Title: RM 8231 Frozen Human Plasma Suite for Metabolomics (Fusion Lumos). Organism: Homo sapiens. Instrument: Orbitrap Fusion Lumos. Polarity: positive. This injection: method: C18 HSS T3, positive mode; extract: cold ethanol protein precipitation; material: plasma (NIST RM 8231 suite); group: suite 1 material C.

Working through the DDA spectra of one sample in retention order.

Scan(SpectrumId=1, ParentMz=632.6315, Charge="1+", RtSeconds=878, mz_array=[56.0492, 57.0696, 60.0440, 67.0539, 69.0695, 81.0694, 82.0647, 83.0681, 95.0849, 184.0726, 252.2679, 253.2711, 254.2743, 262.2523, 264.2678, 265.2711, 266.2751, 282.2786, 283.2818, 284.2856, 337.2040, 355.2152, 373.2254, 387.2403, 391.2365, 616.6275], intensity_array=[4, 3, 2, 4, 3, 4, 7, 2, 4, 8, 8, 10, 4, 2, 71, 100, 38, 9, 14, 5, 6, 16, 32, 2, 2, 2], assignment=["", "", "", "C5H7+", "", "C6H9+", "C5H8N+", "", "", "", "C17H34N+", "", "", "", "C18H34N+", "", "", "", "", "", "", "", "", "", "", ""])
Assignment: Lipid: Cer 18:1;O2/24:0 (C42H83NO3, [M+H-H2O]+). Double-bond positions are not determined.

Scan(SpectrumId=2, ParentMz=359.3143, Charge="1+", RtSeconds=879, mz_array=[55.0539, 57.0332, 57.0695, 67.0537, 69.0694, 71.0850, 75.0436, 81.0693, 83.0850, 85.1005, 91.0570, 93.0693, 95.0848, 97.1005, 109.1002, 111.1160, 123.1158, 135.1161, 137.1318, 313.2049, 331.2153, 341.3034, 344.9757, 345.9775], intensity_array=[15, 8, 100, 22, 16, 70, 6, 35, 21, 42, 4, 6, 52, 19, 24, 8, 10, 4, 4, 18, 11, 14, 40, 11], assignment=["C4H7+", "C3H5O+", "C4H9+", "C5H7+", "C5H9+", "C5H11+", "C3H7O2+", "C6H9+", "C6H11+", "C6H13+", "", "C7H9+", "C7H11+", "C7H13+", "C8H13+", "C8H15+", "C9H15+", "C10H15+", "C10H17+", "", "", "C21H41O3+", "", ""])
Assignment: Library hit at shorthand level: MG 18:0 | C21H42O4 | [M+H]+. Branching and the place of the chain on the backbone are not determined. (monoacylglycerol)

Scan(SpectrumId=3, ParentMz=618.6164, Charge="1+", RtSeconds=882, mz_array=[82.0644, 95.0848, 252.2674, 264.2673, 282.2780, 339.2492, 354.3716, 618.6165], intensity_array=[4, 2, 11, 100, 14, 4, 2, 2], assignment=["", "", "C17H34N+", "C18H34N+", "C18H36NO+", "", "", "precursor"])
Assignment: Lipid: Cer 18:1;O2/23:0 (C41H81NO3, [M+H-H2O]+). Double-bond positions are not determined.

Scan(SpectrumId=4, ParentMz=796.5822, Charge="1+", RtSeconds=883, mz_array=[55.0539, 57.0695, 60.0804, 67.0537, 69.0693, 71.0725, 71.0850, 79.0536, 81.0693, 83.0849, 85.1006, 86.0958, 91.0535, 93.0691, 95.0849, 104.1065, 105.0690, 109.1007, 117.0692, 119.0848, 120.9659, 124.9992, 133.1003, 146.9810, 184.0727, 195.0023, 203.1777, 369.3363, 457.2305, 459.2471, 460.2499, 612.5718, 613.4783, 613.5740, 655.5668, 737.5653], intensity_array=[6, 14, 5, 15, 7, 4, 12, 7, 14, 7, 7, 37, 9, 6, 15, 5, 6, 8, 4, 7, 4, 8, 4, 27, 100, 6, 4, 23, 4, 3, 5, 4, 6, 22, 13, 7], assignment=["C4H7+", "C4H9+", "C3H10N+", "C5H7+", "C5H9+", "", "C5H11+", "C6H7+", "C6H9+", "C6H11+", "C6H13+", "C5H12N+", "C7H7+", "C7H9+", "C7H11+", "C5H14NO+", "C8H9+", "C8H13+", "", "C9H11+", "", "C2H6O4P+", "", "", "C5H15NO4P+", "", "C15H23+", "C26H43N+•", "", "", "", "", "C39H65O5+", "C38H77O5+", "", ""])
Assignment: The ion is C45H83NO8P+. Class: Glycerophospholipids.

Scan(SpectrumId=5, ParentMz=774.5618, Charge="1+", RtSeconds=884, mz_array=[60.0803, 86.0957, 124.9991, 184.0726, 185.0759], intensity_array=[3, 13, 8, 100, 10], assignment=["", "C5H12N+", "C2H6O4P+", "C5H15NO4P+", ""])
Assignment: The ion is C42H81NO9P+. Class: Glycerophospholipids.

Scan(SpectrumId=6, ParentMz=773.6503, Charge="1+", RtSeconds=884, mz_array=[60.0803, 86.0957, 87.0992, 124.9991, 184.0726, 185.0759, 186.0770], intensity_array=[4, 15, 2, 9, 100, 21, 7], assignment=["", "C5H12N+", "", "C2H6O4P+", "C5H15NO4P+", "", ""])
Assignment: sphingomyelin; SM 39:1;O2; C44H89N2O6P; [M+H]+.

Scan(SpectrumId=7, ParentMz=821.6478, Charge="1+", RtSeconds=891, mz_array=[55.0540, 56.0492, 57.0331, 57.0696, 67.0538, 69.0694, 70.9514, 71.0725, 71.0851, 81.0694, 83.0851, 85.1007, 86.0959, 93.0691, 95.0849, 104.1064, 107.0849, 121.1005, 124.9993, 146.9811, 164.9917, 184.0727, 185.0765, 250.2525, 390.3733, 598.5882, 616.5912, 638.5823, 762.5725, 821.6391], intensity_array=[3, 5, 2, 8, 4, 4, 3, 10, 6, 4, 2, 4, 83, 3, 4, 5, 2, 2, 3, 69, 3, 34, 3, 2, 2, 5, 2, 100, 30, 5], assignment=["", "C3H6N+", "", "C4H9+", "C5H7+", "", "", "", "C5H11+", "", "", "", "C5H12N+", "", "C7H11+", "C5H14NO+", "", "", "", "C2H5NaO4P+", "", "", "", "", "", "C41H76NO+", "", "", "C43H82NNaO6P+", "precursor"])
Assignment: C46H91N2NaO6P+; most likely C46H91N2O6P as [M+Na]+. No structure assigned. Class: Sphingolipids.

Scan(SpectrumId=8, ParentMz=575.5015, Charge="1+", RtSeconds=893, mz_array=[55.0539, 57.0695, 67.0537, 69.0693, 71.0850, 79.0536, 81.0692, 83.0849, 85.1005, 91.0536, 93.0691, 95.0848, 97.1004, 105.0692, 107.0848, 109.1004, 111.0798, 111.1160, 119.0848, 121.1004, 123.1160, 125.0950, 133.1004, 135.1161, 137.1316, 147.1158, 149.1316, 151.1475, 163.1469, 237.2204, 239.2360, 245.2251, 263.2360, 264.2675, 265.2519, 575.4969], intensity_array=[39, 64, 74, 52, 47, 16, 95, 54, 27, 7, 29, 100, 36, 5, 20, 52, 5, 12, 6, 29, 29, 6, 9, 22, 15, 6, 11, 6, 8, 5, 10, 6, 12, 15, 7, 79], assignment=["C4H7+", "C4H9+", "C5H7+", "C5H9+", "C5H11+", "C6H7+", "C6H9+", "C6H11+", "C6H13+", "C7H7+", "C7H9+", "C7H11+", "C7H13+", "C8H9+", "C8H11+", "C8H13+", "C7H11O+", "C8H15+", "C9H11+", "C9H13+", "C9H15+", "C8H13O+", "C10H13+", "C10H15+", "C10H17+", "C11H15+", "C11H17+", "C11H19+", "C12H19+", "C16H29O+", "C16H31O+", "C18H29+", "C18H31O+", "", "", "precursor"])
Assignment: C37H67O4+; most likely C37H68O5 as [M+H-H2O]+. No structure assigned. Class: Glycerolipids.

Scan(SpectrumId=9, ParentMz=287.2357, Charge="1+", RtSeconds=894, mz_array=[55.0541, 57.0697, 67.0539, 69.0696, 71.0852, 79.0539, 81.0695, 85.1008, 91.0538, 93.0694, 95.0851, 105.0694, 107.0851, 117.0694, 119.0850, 121.1007, 129.0694, 131.0850, 133.1006, 143.0849, 145.1006, 147.0798, 147.1162, 157.1006, 159.1162, 161.0955, 161.1319, 171.1161, 175.1111, 185.1318, 199.1474, 203.1787, 213.1631, 243.2098, 269.2253, 287.2358], intensity_array=[12, 35, 15, 12, 26, 9, 16, 15, 26, 13, 14, 78, 10, 30, 27, 10, 20, 53, 25, 19, 23, 8, 14, 27, 13, 16, 9, 32, 13, 19, 12, 17, 8, 16, 40, 100], assignment=["C4H7+", "C4H9+", "C5H7+", "C5H9+", "C5H11+", "C6H7+", "C6H9+", "C6H13+", "C7H7+", "C7H9+", "C7H11+", "C8H9+", "C8H11+", "C9H9+", "C9H11+", "C9H13+", "C10H9+", "C10H11+", "C10H13+", "C11H11+", "C11H13+", "C10H11O+", "C11H15+", "C12H13+", "C12H15+", "C11H13O+", "C12H17+", "C13H15+", "C12H15O+", "C14H17+", "C15H19+", "C15H23+", "C16H21+", "C18H27+", "C20H29+", "precursor"])
Assignment: The ion is C20H31O+.

Scan(SpectrumId=10, ParentMz=303.3033, Charge="1+", RtSeconds=896, mz_array=[55.0541, 57.0697, 67.0540, 69.0696, 71.0853, 79.0539, 81.0695, 83.0852, 85.1008, 91.0539, 93.0695, 95.0851, 97.1008, 105.0695, 107.0851, 109.1008, 111.1164, 121.1008, 123.1164, 135.1164, 137.1320, 149.1320, 151.1476, 163.1476, 165.1636, 177.1633, 191.1788, 205.1946, 207.2104, 219.2103, 221.2258, 233.2256, 247.2414, 261.2572, 303.3037], intensity_array=[25, 21, 54, 33, 11, 40, 86, 27, 5, 5, 77, 83, 17, 2, 62, 44, 5, 96, 19, 100, 7, 56, 3, 24, 2, 12, 8, 5, 2, 5, 3, 5, 6, 3, 88], assignment=["C4H7+", "C4H9+", "C5H7+", "C5H9+", "C5H11+", "C6H7+", "C6H9+", "C6H11+", "C6H13+", "C7H7+", "C7H9+", "C7H11+", "C7H13+", "", "C8H11+", "C8H13+", "C8H15+", "C9H13+", "C9H15+", "C10H15+", "C10H17+", "C11H17+", "", "C12H19+", "", "C13H21+", "C14H23+", "C15H25+", "", "", "", "C17H29+", "", "", "precursor"])
Assignment: The ion is C22H39+. May be an in-source fragment.

Scan(SpectrumId=11, ParentMz=321.3138, Charge="1+", RtSeconds=896, mz_array=[55.0537, 56.0571, 57.0694, 58.0727, 67.0536, 68.0569, 69.0692, 70.0725, 71.0849, 79.0535, 81.0691, 82.0724, 83.0847, 84.0881, 85.1003, 93.0690, 95.0846, 96.0880, 97.0639, 97.1003, 98.1037, 107.0846, 109.1002, 110.1036, 111.0795, 111.1159, 112.1193, 121.1002, 122.1037, 123.1158, 124.1192, 135.1158, 136.1192, 149.1314, 150.1348, 304.3069], intensity_array=[66, 15, 50, 11, 37, 11, 100, 28, 21, 10, 58, 22, 73, 28, 11, 15, 58, 27, 11, 56, 26, 11, 34, 19, 9, 21, 12, 17, 11, 15, 10, 17, 14, 9, 10, 31], assignment=["C4H7+", "", "C4H9+", "", "C5H7+", "", "C5H9+", "", "C5H11+", "C6H7+", "C6H9+", "", "C6H11+", "", "C6H13+", "C7H9+", "C7H11+", "", "C6H9O+", "C7H13+", "", "C8H11+", "C8H13+", "", "C7H11O+", "C8H15+", "", "C9H13+", "", "C9H15+", "", "C10H15+", "", "C11H17+", "", ""])
Assignment: The ion is C22H41O+. Class: Fatty Acyls. May be an in-source fragment.

Scan(SpectrumId=12, ParentMz=268.2626, Charge="1+", RtSeconds=897, mz_array=[55.0175, 55.0539, 57.0331, 57.0695, 67.0537, 69.0694, 71.0850, 72.0802, 79.0536, 81.0693, 83.0849, 85.1005, 86.0594, 93.0692, 95.0849, 97.0641, 97.1005, 100.0750, 107.0848, 109.1005, 111.0797, 111.1162, 114.0906, 121.1004, 123.1161, 125.0953, 128.1062, 135.1161, 137.1317, 139.1108, 149.1317, 163.1473, 177.1630, 233.2254, 251.2362, 268.2625], intensity_array=[5, 66, 5, 73, 18, 100, 36, 6, 9, 35, 84, 13, 13, 20, 32, 21, 57, 22, 16, 17, 15, 22, 20, 21, 9, 11, 11, 21, 6, 6, 16, 10, 6, 18, 12, 43], assignment=["C3H3O+", "C4H7+", "C3H5O+", "C4H9+", "C5H7+", "C5H9+", "C5H11+", "C4H10N+", "C6H7+", "C6H9+", "C6H11+", "C6H13+", "C4H8NO+", "C7H9+", "C7H11+", "C6H9O+", "C7H13+", "C5H10NO+", "C8H11+", "C8H13+", "C7H11O+", "C8H15+", "C6H12NO+", "C9H13+", "C9H15+", "C8H13O+", "C7H14NO+", "C10H15+", "C10H17+", "C9H15O+", "", "", "", "C17H29+", "C17H31O+", "precursor"])
Assignment: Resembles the [M+H]+ spectrum of FA 18:1 amide (m/z 282.2791); the precursor differs by -CH2. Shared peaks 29, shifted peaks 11. So [M+H]+ of C17H33NO. Most simply one CH2 fewer (demethylated form or lower homolog), position undetermined.

Scan(SpectrumId=13, ParentMz=296.2940, Charge="1+", RtSeconds=897, mz_array=[55.0538, 57.0694, 58.0647, 67.0537, 69.0693, 71.0849, 72.0802, 79.0537, 81.0692, 83.0849, 85.1004, 86.0593, 93.0691, 95.0848, 97.0640, 97.1004, 100.0750, 107.0847, 109.1003, 111.0797, 111.1160, 114.0905, 121.1003, 123.1160, 125.0954, 128.1062, 135.1159, 139.1106, 142.1220, 149.1316, 163.1472, 177.1629, 261.2568, 279.2670, 283.0295, 296.2937], intensity_array=[64, 81, 9, 17, 100, 39, 10, 8, 33, 83, 18, 15, 17, 32, 19, 61, 23, 17, 20, 19, 22, 20, 19, 9, 11, 10, 23, 8, 7, 17, 9, 7, 19, 13, 14, 52], assignment=["C4H7+", "C4H9+", "", "C5H7+", "C5H9+", "C5H11+", "C4H10N+", "C6H7+", "C6H9+", "C6H11+", "C6H13+", "C4H8NO+", "C7H9+", "C7H11+", "C6H9O+", "C7H13+", "C5H10NO+", "C8H11+", "C8H13+", "C7H11O+", "C8H15+", "C6H12NO+", "C9H13+", "C9H15+", "C8H13O+", "C7H14NO+", "C10H15+", "C9H15O+", "C8H16NO+", "C11H17+", "", "", "C19H33+", "C19H35O+", "", "precursor"])
Assignment: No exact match. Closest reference: FA 18:1 amide ([M+H]+ 282.2791), shifted by +14.0157 (+CH2). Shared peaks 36, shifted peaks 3. Formula C19H37NO, [M+H]+. Most simply one more CH2 (methylated form or homolog), position undetermined.

Scan(SpectrumId=14, ParentMz=226.2158, Charge="1+", RtSeconds=898, mz_array=[55.0175, 55.0538, 57.0694, 58.0649, 67.0537, 69.0327, 69.0693, 71.0849, 72.0440, 72.0802, 79.0534, 81.0692, 83.0487, 83.0848, 85.1006, 86.0594, 93.0690, 95.0847, 97.0641, 97.1004, 100.0749, 107.0847, 109.1003, 111.0797, 111.1159, 114.0904, 121.1002, 125.0953, 128.1060, 134.0957, 135.1160, 149.1316, 184.2051, 191.1785, 209.1890, 226.2156], intensity_array=[4, 61, 50, 4, 10, 5, 100, 21, 4, 7, 7, 21, 4, 50, 4, 10, 15, 21, 14, 34, 17, 12, 14, 12, 16, 13, 11, 8, 7, 9, 14, 6, 6, 16, 10, 70], assignment=["", "C4H7+", "C4H9+", "C3H8N+", "C5H7+", "", "C5H9+", "C5H11+", "", "C4H10N+", "C6H7+", "C6H9+", "C5H7O+", "C6H11+", "C6H13+", "", "C7H9+", "C7H11+", "C6H9O+", "C7H13+", "C5H10NO+", "C8H11+", "C8H13+", "C7H11O+", "C8H15+", "C6H12NO+", "C9H13+", "C8H13O+", "", "", "", "C11H17+", "", "C14H23+", "C14H25O+", "precursor"])
Assignment: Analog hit: FA 14:1 | [M+H]+ | delta -0.9840 | +HN -O. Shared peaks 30, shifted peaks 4. Likely C14H27NO, observed as [M+H]+. Likely change: O replaced by NH (such as acid to amide).

Scan(SpectrumId=15, ParentMz=647.5104, Charge="1+", RtSeconds=899, mz_array=[60.0803, 81.0692, 86.0958, 87.0991, 95.0848, 124.9990, 184.0726, 185.0758, 186.0771, 265.2712], intensity_array=[3, 3, 11, 3, 2, 7, 100, 30, 15, 2], assignment=["", "", "C5H12N+", "", "", "C2H6O4P+", "C5H15NO4P+", "", "", ""])
Assignment: Fragments are those of a sphingomyelin. Mass fits SM 30:1;O2, C35H71N2O6P, as [M+H]+. Only the total of carbons and double bonds is known.

Scan(SpectrumId=16, ParentMz=309.2775, Charge="1+", RtSeconds=902, mz_array=[55.0539, 57.0695, 67.0537, 69.0694, 71.0850, 79.0536, 81.0693, 83.0485, 83.0849, 91.0536, 93.0692, 95.0849, 97.0641, 97.1005, 105.0692, 107.0848, 109.1004, 111.0797, 111.1161, 119.0848, 121.1004, 123.1160, 125.0953, 133.1004, 135.1161, 137.0954, 137.1317, 147.1160, 149.1317, 161.1317, 163.1474, 175.1473, 179.1786, 189.1629, 245.2254, 263.2362], intensity_array=[64, 34, 53, 100, 14, 14, 89, 8, 73, 17, 29, 86, 17, 53, 18, 25, 53, 11, 17, 27, 31, 25, 7, 34, 23, 8, 11, 25, 20, 21, 15, 14, 6, 10, 40, 25], assignment=["C4H7+", "C4H9+", "C5H7+", "C5H9+", "C5H11+", "C6H7+", "C6H9+", "C5H7O+", "C6H11+", "C7H7+", "C7H9+", "C7H11+", "C6H9O+", "C7H13+", "C8H9+", "C8H11+", "C8H13+", "C7H11O+", "C8H15+", "C9H11+", "C9H13+", "C9H15+", "C8H13O+", "C10H13+", "C10H15+", "C9H13O+", "C10H17+", "C11H15+", "C11H17+", "C12H17+", "C12H19+", "", "C13H23+", "", "C18H29+", ""])
Assignment: C20H37O2+; most likely C20H36O2 as [M+H]+. No structure assigned. Class: Fatty Acyls.

Scan(SpectrumId=17, ParentMz=590.4522, Charge="1+", RtSeconds=902, mz_array=[60.0805, 86.0960, 104.1064, 124.9993, 184.0728, 590.4527], intensity_array=[6, 13, 100, 7, 20, 10], assignment=["C3H10N+", "C5H12N+", "C5H14NO+", "C2H6O4P+", "C5H15NO4P+", "precursor"])
Assignment: The ion is C32H65NO6P+. Class: Glycerophospholipids.

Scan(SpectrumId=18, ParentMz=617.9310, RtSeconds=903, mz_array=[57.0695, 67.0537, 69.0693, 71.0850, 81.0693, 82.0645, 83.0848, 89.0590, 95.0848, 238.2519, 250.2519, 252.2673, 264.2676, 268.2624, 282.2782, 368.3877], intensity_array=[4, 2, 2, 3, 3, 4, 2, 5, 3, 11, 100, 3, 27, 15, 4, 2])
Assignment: No confident match or formula.
